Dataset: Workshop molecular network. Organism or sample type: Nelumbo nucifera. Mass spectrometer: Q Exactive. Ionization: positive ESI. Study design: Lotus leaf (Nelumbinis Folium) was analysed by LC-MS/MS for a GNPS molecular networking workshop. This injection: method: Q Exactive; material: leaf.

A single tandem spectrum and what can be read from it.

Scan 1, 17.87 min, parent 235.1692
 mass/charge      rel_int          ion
      57.071           23      C4H9+
      69.070            6      C5H9+
      81.070           12      C6H9+
      84.960            7
      93.070            6      C7H9+
      95.086           10     C7H11+
     104.071            6
     105.070            7      C8H9+
     107.086            8     C8H11+
     107.960            6
     109.958            8
     113.964            8
     119.086            7     C9H11+
     121.101            8     C9H13+
     125.964            6
     131.001            6
     133.101            6    C10H13+
     147.117            6    C11H15+
     149.012            7
     172.977           10
     179.107           25  C11H15O2+
     184.093            7
     193.930            6
     195.087            8
     211.941            8
     213.012           15
     217.195            7
     235.169          100  precursor
Which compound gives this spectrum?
The ion is C15H23O2+.
Structure candidates for C15H22O2 [M+H]+, most likely first: Artemisinic acid, C=C(C(=O)O)C1CCC(C)C2CCC(C)=CC12 10%; none of these 90%
